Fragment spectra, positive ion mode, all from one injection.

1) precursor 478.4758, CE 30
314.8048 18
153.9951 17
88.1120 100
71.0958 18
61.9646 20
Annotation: Not annotated. Retention time: 6.7 min.

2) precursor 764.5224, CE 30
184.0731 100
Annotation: Tentative composition C43H75NO8P+. Retention time: 6.7 min.

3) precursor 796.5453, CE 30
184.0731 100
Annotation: C44H79NO9P+; most likely C44H78NO9P as [M+H]+. No structure assigned. (p = 0.96). Retention time: 6.7 min.

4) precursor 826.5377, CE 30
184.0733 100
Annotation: [M+H]+ of PC 40:10, C48H76NO8P. (p = 0.99). Retention time: 6.7 min.

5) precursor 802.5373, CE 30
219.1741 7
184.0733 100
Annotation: Assigned ions: 219.1741 C15H23O+, 184.0733 C5H15NO4P+. Fragments are those of a phosphatidylcholine. Mass fits PC 38:8, C46H76NO8P, as [M+H]+. Retention time: 6.7 min.

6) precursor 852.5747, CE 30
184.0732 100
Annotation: The ion is C47H83NO10P+. (p = 0.98). Retention time: 6.7 min.

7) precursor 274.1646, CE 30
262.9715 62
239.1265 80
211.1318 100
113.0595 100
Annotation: Assigned ions: 239.1265 C13H19O4+, 211.1318 C12H19O3+, 113.0595 C6H9O2+. The ion is C13H24NO5+. (p = 0.93). Retention time: 6.7 min.

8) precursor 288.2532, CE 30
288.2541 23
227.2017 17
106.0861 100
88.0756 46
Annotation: [M+H]+ of C16H33NO3: Lauryl diethanolamide, CCCCCCCCCCCC(=O)N(CCO)CCO, or an isomer much like it. Class: Fatty Acyls. (p = 0.99). Retention time: 6.7 min.
Structure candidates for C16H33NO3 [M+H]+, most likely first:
  Lauryl diethanolamide, CCCCCCCCCCCC(=O)N(CCO)CCO 0.16
  none of these 0.84

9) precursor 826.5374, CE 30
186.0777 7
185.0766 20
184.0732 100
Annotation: PC 40:10, C48H76NO8P, [M+H]+; phosphatidylcholine by its class-specific fragments. Retention time: 6.8 min.

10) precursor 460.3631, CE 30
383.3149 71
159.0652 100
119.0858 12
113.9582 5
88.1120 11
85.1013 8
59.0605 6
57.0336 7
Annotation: Main product ions: 383.3149 C23H43O4+, 159.0652 C7H11O4+, 119.0858 C9H11+. The ion is C25H50NO6+. Class: Glycerolipids. (p = 0.99). Retention time: 6.8 min.

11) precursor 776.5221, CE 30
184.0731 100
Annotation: phosphatidylcholine; PC 36:7; C44H74NO8P; [M+H]+. Retention time: 6.8 min.

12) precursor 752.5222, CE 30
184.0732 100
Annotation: C42H75NO8P+; most likely C42H74NO8P as [M+H]+. No structure assigned. (p = 0.99). Retention time: 6.8 min.

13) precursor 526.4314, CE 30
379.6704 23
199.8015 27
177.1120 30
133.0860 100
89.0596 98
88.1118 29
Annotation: The ion is C27H60NO8+. (p = 0.99). Retention time: 6.8 min.

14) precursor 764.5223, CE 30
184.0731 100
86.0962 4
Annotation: Fragment formulas: 184.0731 C5H15NO4P+, 86.0962 C5H12N+. Tentative composition C43H75NO8P+. Retention time: 6.8 min.

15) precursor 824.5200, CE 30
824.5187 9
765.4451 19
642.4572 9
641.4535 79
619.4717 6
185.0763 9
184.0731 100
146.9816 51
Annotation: Main product ions: 765.4451 C43H67NaO8P+, 619.4717 C41H63O4+, 146.9816 C2H5NaO4P+. The ion is C46H76NNaO8P+. Class: Glycerophospholipids. (p = 0.99). Retention time: 6.8 min.

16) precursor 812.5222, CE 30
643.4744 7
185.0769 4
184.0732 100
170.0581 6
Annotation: The ion is C47H75NO8P+. Class: Glycerophospholipids. (p = 0.97). Retention time: 6.8 min.

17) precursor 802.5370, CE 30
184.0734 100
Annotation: PC 38:8, C46H76NO8P, [M+H]+; phosphatidylcholine by its class-specific fragments. Only the total of carbons and double bonds is known. Retention time: 6.8 min.

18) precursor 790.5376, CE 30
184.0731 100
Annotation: The ion is C45H77NO8P+. (p = 1.00). Retention time: 6.8 min.

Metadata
Source: Caenorhabditis elegans
MS platform: Thermo Orbitrap ID-X Tribrid
Study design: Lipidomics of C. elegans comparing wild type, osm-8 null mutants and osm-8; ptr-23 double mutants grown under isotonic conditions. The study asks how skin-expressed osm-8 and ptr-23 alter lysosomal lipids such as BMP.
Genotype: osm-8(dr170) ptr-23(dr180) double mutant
Material: whole worms (day 1 adults)
Method: positive mode lipidomics, C18
Time: day 1 adult
Medium: NGM plates with OP50, 51 mM NaCl
Project: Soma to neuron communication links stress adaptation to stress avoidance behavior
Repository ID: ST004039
